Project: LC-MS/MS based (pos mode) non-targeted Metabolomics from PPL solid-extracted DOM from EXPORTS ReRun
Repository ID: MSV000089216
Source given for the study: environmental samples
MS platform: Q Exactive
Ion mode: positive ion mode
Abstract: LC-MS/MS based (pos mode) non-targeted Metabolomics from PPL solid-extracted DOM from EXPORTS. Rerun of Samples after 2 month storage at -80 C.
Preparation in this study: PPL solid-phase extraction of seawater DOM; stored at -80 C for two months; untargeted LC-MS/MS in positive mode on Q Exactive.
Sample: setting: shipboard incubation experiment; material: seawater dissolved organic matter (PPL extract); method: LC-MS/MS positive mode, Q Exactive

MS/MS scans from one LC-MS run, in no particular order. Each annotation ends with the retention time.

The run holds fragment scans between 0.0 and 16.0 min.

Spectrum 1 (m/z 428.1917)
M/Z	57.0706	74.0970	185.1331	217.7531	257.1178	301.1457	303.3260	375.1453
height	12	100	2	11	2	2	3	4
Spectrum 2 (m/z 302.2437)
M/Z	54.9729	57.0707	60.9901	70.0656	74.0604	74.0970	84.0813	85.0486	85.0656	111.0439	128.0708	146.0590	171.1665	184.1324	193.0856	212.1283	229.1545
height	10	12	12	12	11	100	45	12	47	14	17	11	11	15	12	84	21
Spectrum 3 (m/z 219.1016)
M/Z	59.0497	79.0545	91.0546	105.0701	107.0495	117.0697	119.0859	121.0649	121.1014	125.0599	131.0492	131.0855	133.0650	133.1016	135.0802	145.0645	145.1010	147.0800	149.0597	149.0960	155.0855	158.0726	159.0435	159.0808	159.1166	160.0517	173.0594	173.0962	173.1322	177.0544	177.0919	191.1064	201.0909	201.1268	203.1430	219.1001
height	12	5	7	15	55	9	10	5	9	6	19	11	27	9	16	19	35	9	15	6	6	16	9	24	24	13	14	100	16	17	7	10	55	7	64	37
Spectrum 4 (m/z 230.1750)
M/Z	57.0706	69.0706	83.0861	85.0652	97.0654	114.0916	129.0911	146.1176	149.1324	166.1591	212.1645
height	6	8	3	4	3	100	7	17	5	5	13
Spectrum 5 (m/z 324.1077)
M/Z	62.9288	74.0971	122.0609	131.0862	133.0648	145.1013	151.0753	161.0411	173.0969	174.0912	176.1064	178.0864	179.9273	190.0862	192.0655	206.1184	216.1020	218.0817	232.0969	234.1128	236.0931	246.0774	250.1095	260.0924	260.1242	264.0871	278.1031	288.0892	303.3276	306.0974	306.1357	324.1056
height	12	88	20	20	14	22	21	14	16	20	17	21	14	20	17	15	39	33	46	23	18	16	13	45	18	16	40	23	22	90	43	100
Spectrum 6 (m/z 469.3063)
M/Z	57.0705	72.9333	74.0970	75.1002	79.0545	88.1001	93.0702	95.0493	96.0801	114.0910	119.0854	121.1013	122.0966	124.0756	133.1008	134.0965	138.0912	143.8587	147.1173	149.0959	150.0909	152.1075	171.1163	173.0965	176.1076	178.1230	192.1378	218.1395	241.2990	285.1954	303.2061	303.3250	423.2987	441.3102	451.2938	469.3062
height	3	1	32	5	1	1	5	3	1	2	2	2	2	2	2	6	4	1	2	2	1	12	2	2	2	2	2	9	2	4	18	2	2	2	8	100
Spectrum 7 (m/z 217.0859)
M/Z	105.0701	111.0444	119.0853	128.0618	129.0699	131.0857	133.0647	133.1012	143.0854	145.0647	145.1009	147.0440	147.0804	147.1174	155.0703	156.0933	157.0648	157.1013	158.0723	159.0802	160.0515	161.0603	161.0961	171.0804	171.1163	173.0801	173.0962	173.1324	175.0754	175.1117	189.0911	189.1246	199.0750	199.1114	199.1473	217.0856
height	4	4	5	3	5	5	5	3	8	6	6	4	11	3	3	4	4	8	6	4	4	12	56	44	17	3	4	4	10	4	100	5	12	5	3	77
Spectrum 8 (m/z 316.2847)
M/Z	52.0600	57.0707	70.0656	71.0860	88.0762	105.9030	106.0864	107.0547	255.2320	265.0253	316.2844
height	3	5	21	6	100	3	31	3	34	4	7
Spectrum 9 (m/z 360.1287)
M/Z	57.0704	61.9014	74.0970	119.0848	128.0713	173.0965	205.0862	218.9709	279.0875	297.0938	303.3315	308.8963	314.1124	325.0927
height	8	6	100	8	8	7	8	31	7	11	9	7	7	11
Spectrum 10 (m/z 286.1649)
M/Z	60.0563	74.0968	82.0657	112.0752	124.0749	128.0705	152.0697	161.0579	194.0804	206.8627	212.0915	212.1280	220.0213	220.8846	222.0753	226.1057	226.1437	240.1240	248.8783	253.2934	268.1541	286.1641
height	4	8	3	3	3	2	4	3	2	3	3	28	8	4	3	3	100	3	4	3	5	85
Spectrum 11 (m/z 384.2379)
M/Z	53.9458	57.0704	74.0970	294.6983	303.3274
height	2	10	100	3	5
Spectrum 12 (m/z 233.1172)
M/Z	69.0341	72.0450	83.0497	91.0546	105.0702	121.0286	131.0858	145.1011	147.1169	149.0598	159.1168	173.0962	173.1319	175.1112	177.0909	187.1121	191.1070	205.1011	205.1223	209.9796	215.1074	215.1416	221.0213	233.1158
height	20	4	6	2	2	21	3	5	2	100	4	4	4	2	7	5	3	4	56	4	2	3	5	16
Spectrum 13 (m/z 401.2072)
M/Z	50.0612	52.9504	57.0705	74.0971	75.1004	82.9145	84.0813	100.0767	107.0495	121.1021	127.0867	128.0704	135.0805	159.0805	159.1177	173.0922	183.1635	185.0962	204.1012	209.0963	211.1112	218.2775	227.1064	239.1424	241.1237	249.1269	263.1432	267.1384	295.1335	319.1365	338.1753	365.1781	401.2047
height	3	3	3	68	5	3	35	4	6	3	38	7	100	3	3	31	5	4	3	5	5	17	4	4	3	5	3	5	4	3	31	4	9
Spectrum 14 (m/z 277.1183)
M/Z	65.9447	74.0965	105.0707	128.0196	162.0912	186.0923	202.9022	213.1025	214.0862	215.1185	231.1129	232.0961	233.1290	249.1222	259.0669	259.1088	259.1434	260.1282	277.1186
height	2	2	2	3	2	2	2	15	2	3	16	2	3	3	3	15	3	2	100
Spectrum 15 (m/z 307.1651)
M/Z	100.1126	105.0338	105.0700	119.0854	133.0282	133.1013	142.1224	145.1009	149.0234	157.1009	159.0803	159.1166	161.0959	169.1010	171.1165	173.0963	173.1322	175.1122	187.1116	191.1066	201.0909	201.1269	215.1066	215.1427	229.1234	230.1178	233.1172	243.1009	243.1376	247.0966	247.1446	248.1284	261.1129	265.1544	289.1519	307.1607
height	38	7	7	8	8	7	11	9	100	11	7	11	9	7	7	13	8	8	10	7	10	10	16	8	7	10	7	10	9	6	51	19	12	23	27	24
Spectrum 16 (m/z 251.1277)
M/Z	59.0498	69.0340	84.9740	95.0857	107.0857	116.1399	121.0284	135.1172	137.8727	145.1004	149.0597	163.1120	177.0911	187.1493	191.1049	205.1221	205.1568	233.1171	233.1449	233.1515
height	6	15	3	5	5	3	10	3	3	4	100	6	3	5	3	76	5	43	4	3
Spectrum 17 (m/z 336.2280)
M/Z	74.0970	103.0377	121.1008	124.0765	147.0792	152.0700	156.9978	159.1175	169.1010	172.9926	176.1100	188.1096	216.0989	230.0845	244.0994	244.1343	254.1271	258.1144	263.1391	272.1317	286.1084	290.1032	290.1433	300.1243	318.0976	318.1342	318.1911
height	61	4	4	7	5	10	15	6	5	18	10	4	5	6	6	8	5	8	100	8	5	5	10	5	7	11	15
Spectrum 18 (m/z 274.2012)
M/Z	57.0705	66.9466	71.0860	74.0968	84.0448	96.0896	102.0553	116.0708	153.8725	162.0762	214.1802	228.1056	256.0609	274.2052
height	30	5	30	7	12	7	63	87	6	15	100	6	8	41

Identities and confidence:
1 (428.1917): Ion formula C20H30NO9+; adduct and structure open. This ion alone may not settle the call. RT = 4.1 min.
Fragment ions: 375.1453: C20H23O7+ loss of 2 H2O + NH3; 57.0706: C4H9+
2 (302.2437): Ion formula C15H32N3O3+; adduct and structure open. This ion alone may not settle the call. RT = 1.7 min.
Fragment ions: 229.1545: C11H21N2O3+ loss of C4H11N; 128.0708: C6H10NO2+; 111.0439: C6H7O2+; 85.0656: C5H9O+; 84.0813: C5H10N+; 74.0970: C4H12N+; 74.0604: C3H8NO+; 70.0656: C4H8N+; 57.0707: C4H9+
3 (219.1016): Ion formula C13H15O3+; adduct and structure open. RT = 5.7 min.
Fragment ions: 219.1001: precursor; 201.0909: C13H13O2+ loss of H2O; 191.1064: C12H15O2+ loss of CO; 177.0919: C11H13O2+ loss of C2H2O; 177.0544: C10H9O3+ loss of C3H6; 173.0962: C12H13O+ loss of CH2O2; 173.0594: C11H9O2+ loss of C2H6O; 160.0517: C10H8O2+•; 159.0808: C11H11O+ loss of C2H4O2; 159.0435: C10H7O2+ loss of C3H8O; 158.0726: C11H10O+•; 155.0855: C12H11+ loss of CH2O2 + H2O; 149.0960: C10H13O+ loss of C3H2O2; 149.0597: C9H9O2+ loss of C4H6O; 147.0800: C10H11O+ loss of C3H4O2; 145.1010: C11H13+ loss of C2H2O3; 145.0645: C10H9O+ loss of C3H6O2; 135.0802: C9H11O+ loss of C4H4O2; 133.1016: C10H13+ loss of C3H2O3; 133.0650: C9H9O+ loss of C4H6O2; 131.0855: C10H11+ loss of C3H4O3; 131.0492: C9H7O+ loss of C4H8O2; 125.0599: C7H9O2+ loss of C6H6O; 121.1014: C9H13+ loss of C4H2O3; 121.0649: C8H9O+ loss of C5H6O2; 119.0859: C9H11+; 117.0697: C9H9+; 107.0495: C7H7O+; 105.0701: C8H9+; 91.0546: C7H7+; 79.0545: C6H7+; 59.0497: C3H7O+
4 (230.1750): Level 3: related to the [M+H]+ ion of a known compound, CCCCC(=O)NCCCCCC(=O)O, with +CH2 (+14.0157 Da). Likely C12H23NO3, observed as [M+H]+. Probably one more CH2 (methylated form or homolog); the site is not known. Treat the relationship as a lead only. RT = 6.0 min.
Fragment ions: 146.1176: C7H16NO2+ loss of C5H8O; 114.0916: C6H12NO+; 97.0654: C6H9O+; 85.0652: C5H9O+; 83.0861: C6H11+; 69.0706: C5H9+; 57.0706: C4H9+
5 (324.1077): Ion formula C15H18NO7+; adduct and structure open. RT = 2.3 min.
Fragment ions: 324.1056: precursor; 306.0974: C15H16NO6+ loss of H2O; 278.1031: C14H16NO5+ loss of CH2O2; 264.0871: C13H14NO5+ loss of C2H4O2; 260.0924: C14H14NO4+ loss of CH2O2 + H2O; 246.0774: C13H12NO4+ loss of C2H6O3; 236.0931: C12H14NO4+ loss of C3H4O3; 234.1128: C13H16NO3+ loss of C2H2O4; 232.0969: C13H14NO3+ loss of C2H4O4; 218.0817: C12H12NO3+; 216.1020: C13H14NO2+; 206.1184: C12H16NO2+; 192.0655: C10H10NO3+; 190.0862: C11H12NO2+; 178.0864: C10H12NO2+; 174.0912: C11H12NO+; 173.0969: C12H13O+; 151.0753: C9H11O2+; 145.1013: C11H13+; 133.0648: C9H9O+; 131.0862: C10H11+; 122.0609: C7H8NO+; 74.0971: C4H12N+
6 (469.3063): Ion formula C28H41N2O4+; adduct and structure open. RT = 5.5 min.
Fragment ions: 469.3062: precursor; 218.1395: C10H20NO4+; 192.1378: C12H18NO+; 178.1230: C11H16NO+; 176.1076: C11H14NO+; 173.0965: C12H13O+; 171.1163: C13H15+; 152.1075: C9H14NO+; 150.0909: C9H12NO+; 149.0959: C10H13O+; 147.1173: C11H15+; 138.0912: C8H12NO+; 134.0965: C9H12N+; 133.1008: C10H13+; 124.0756: C7H10NO+; 122.0966: C8H12N+; 121.1013: C9H13+; 119.0854: C9H11+; 114.0910: C6H12NO+; 96.0801: C6H10N+; 95.0493: C6H7O+; 93.0702: C7H9+; 79.0545: C6H7+; 74.0970: C4H12N+; 57.0705: C4H9+
7 (217.0859): Ion formula C13H13O3+; adduct and structure open. RT = 5.1 min.
Fragment ions: 217.0856: precursor; 199.0750: C13H11O2+ loss of H2O; 189.0911: C12H13O2+ loss of CO; 175.0754: C11H11O2+ loss of C2H2O; 173.0962: C12H13O+ loss of CO2; 171.0804: C12H11O+ loss of CH2O2; 161.0961: C11H13O+ loss of C2O2; 161.0603: C10H9O2+ loss of C3H4O; 159.0802: C11H11O+ loss of C2H2O2; 147.0804: C10H11O+ loss of C3H2O2; 145.1009: C11H13+ loss of C2O3; 145.0647: C10H9O+ loss of C3H4O2; 143.0854: C11H11+ loss of C2H2O3; 133.0647: C9H9O+ loss of C4H4O2; 131.0857: C10H11+ loss of C3H2O3; 129.0699: C10H9+ loss of C3H4O3; 119.0853: C9H11+ loss of C4H2O3; 111.0444: C6H7O2+
8 (316.2847): C18H38NO3+; most likely C18H37NO3 as [M+H]+. No structure assigned. Class: Fatty Acyls. RT = 8.5 min.
Candidates for C18H37NO3 [M+H]+, with the chance of each: N,N-bis(2-hydroxyethyl)tetradecanamide, CCCCCCCCCCCCCC(=O)N(CCO)CCO (57%); something else (43%)
Fragment ions: 316.2844: precursor; 255.2320: C16H31O2+ loss of C2H7NO; 106.0864: C4H12NO2+; 88.0762: C4H10NO+; 71.0860: C5H11+; 70.0656: C4H8N+; 57.0707: C4H9+
9 (360.1287): Ion formula C15H22NO9+; adduct and structure open. This ion alone may not settle the call. RT = 1.9 min.
Fragment ions: 325.0927: C15H17O8+ loss of H2O + NH3; 279.0875: C14H15O6+ loss of CH7NO3; 205.0862: C12H13O3+; 173.0965: C12H13O+; 128.0713: C6H10NO2+; 74.0970: C4H12N+; 57.0704: C4H9+
10 (286.1649): Ion formula C14H24NO5+; adduct and structure open. RT = 1.1 min.
Fragment ions: 286.1641: precursor; 268.1541: C14H22NO4+ loss of H2O; 226.1437: C12H20NO3+ loss of C2H4O2; 212.1280: C11H18NO3+ loss of C3H6O2; 74.0968: C4H12N+
11 (384.2379): Ion formula C20H34NO6+; adduct and structure open. This ion alone may not settle the call. RT = 6.0 min.
Fragment ions: 74.0970: C4H12N+; 57.0704: C4H9+
12 (233.1172): Ion formula C14H17O3+; adduct and structure open. Class: Organooxygen compounds. RT = 7.4 min.
Fragment ions: 233.1158: precursor; 205.1223: C13H17O2+ loss of CO; 187.1121: C13H15O+ loss of CH2O2; 177.0909: C11H13O2+ loss of C3H4O; 159.1168: C12H15+ loss of C2H2O3; 149.0598: C9H9O2+ loss of C5H8O; 145.1011: C11H13+ loss of C3H4O3; 121.0286: C7H5O2+; 83.0497: C5H7O+; 69.0341: C4H5O+
13 (401.2072): C22H29N2O5+; most likely C22H28N2O5 as [M+H]+. No structure assigned. RT = 5.6 min.
Candidates for C22H28N2O5 [M+H]+, with the chance of each: CC(C)(c1ccc(O)cc1)c1ccc(OC(=O)NCCCCC(N)C(=O)O)cc1 (in silico) (21%); something else (79%)
Fragment ions: 401.2047: precursor; 338.1753: C21H24NO3+ loss of CH5NO2; 295.1335: C19H19O3+; 267.1384: C18H19O2+; 209.0963: C15H13O+; 185.0962: C13H13O+; 173.0922: C7H13N2O3+; 135.0805: C9H11O+; 128.0704: C6H10NO2+; 127.0867: C6H11N2O+; 107.0495: C7H7O+; 84.0813: C5H10N+; 74.0971: C4H12N+
14 (277.1183): Ion formula C14H17N2O4+; adduct and structure open. RT = 1.4 min.
Fragment ions: 277.1186: precursor; 259.1088: C14H15N2O3+ loss of H2O; 233.1290: C13H17N2O2+ loss of CO2; 231.1129: C13H15N2O2+ loss of CH2O2; 215.1185: C13H15N2O+ loss of CH2O3; 214.0862: C13H12NO2+ loss of CH5NO2; 213.1025: C13H13N2O+ loss of CH2O2 + H2O; 186.0923: C12H12NO+ loss of C2H5NO3; 162.0912: C10H12NO+; 105.0707: C8H9+; 74.0965: C4H12N+
15 (307.1651): C16H23N2O4+; most likely C16H22N2O4 as [M+H]+. No structure assigned. Class: Benzene and substituted derivatives. RT = 4.4 min.
Fragment ions: 265.1544: C14H21N2O3+ loss of C2H2O; 261.1129: C15H17O4+ loss of CH6N2; 248.1284: C14H18NO3+ loss of C2H5NO; 247.1446: C14H19N2O2+ loss of C2H4O2; 247.0966: C14H15O4+ loss of C2H8N2; 233.1172: C14H17O3+ loss of C2H6N2O; 230.1178: C14H16NO2+ loss of C2H7NO2; 229.1234: C15H17O2+ loss of CH6N2O2; 215.1427: C15H19O+ loss of CH4N2O3; 215.1066: C14H15O2+ loss of C2H8N2O2; 201.0909: C13H13O2+; 191.1066: C12H15O2+; 187.1116: C13H15O+; 175.1122: C12H15O+; 173.1322: C13H17+; 173.0963: C12H13O+; 171.1165: C13H15+; 169.1010: C13H13+; 161.0959: C11H13O+; 159.1166: C12H15+; 159.0803: C11H11O+; 157.1009: C12H13+; 149.0234: C8H5O3+; 145.1009: C11H13+; 142.1224: C8H16NO+; 133.1013: C10H13+; 133.0282: C8H5O2+; 119.0854: C9H11+; 105.0700: C8H9+; 105.0338: C7H5O+; 100.1126: C6H14N+
16 (251.1277): C14H19O4+; most likely C14H18O4 as [M+H]+. No structure assigned. Class: Organooxygen compounds. RT = 7.4 min.
Candidates for C14H18O4 [M+H]+, with the chance of each: 5-(4-ethoxyphenyl)-3-methyl-5-oxopentanoic acid, CCOc1ccc(C(=O)CC(C)CC(=O)O)cc1 (22%); 6-(4-ethoxyphenyl)-6-oxohexanoic acid, CCOc1ccc(C(=O)CCCCC(=O)O)cc1 (17%); something else (61%)
Fragment ions: 233.1171: C14H17O3+ loss of H2O; 205.1221: C13H17O2+ loss of CH2O2; 163.1120: C11H15O+ loss of C3H4O3; 149.0597: C9H9O2+; 121.0284: C7H5O2+; 107.0857: C8H11+; 95.0857: C7H11+; 69.0340: C4H5O+; 59.0498: C3H7O+
17 (336.2280): Ion formula C18H30N3O3+; adduct and structure open. This ion alone may not settle the call. RT = 3.8 min.
Fragment ions: 263.1391: C14H19N2O3+ loss of C4H11N; 244.1343: C15H18NO2+ loss of C3H12N2O; 169.1010: C13H13+; 159.1175: C12H15+; 152.0700: C8H10NO2+; 124.0765: C7H10NO+; 121.1008: C9H13+; 74.0970: C4H12N+
18 (274.2012): Ion formula C14H28NO4+; adduct and structure open. Class: Carboxylic acids and derivatives. RT = 4.0 min.
Fragment ions: 274.2052: precursor; 214.1802: C12H24NO2+ loss of C2H4O2; 162.0762: C6H12NO4+; 116.0708: C5H10NO2+; 102.0553: C4H8NO2+; 84.0448: C4H6NO+; 74.0968: C4H12N+; 71.0860: C5H11+; 57.0705: C4H9+
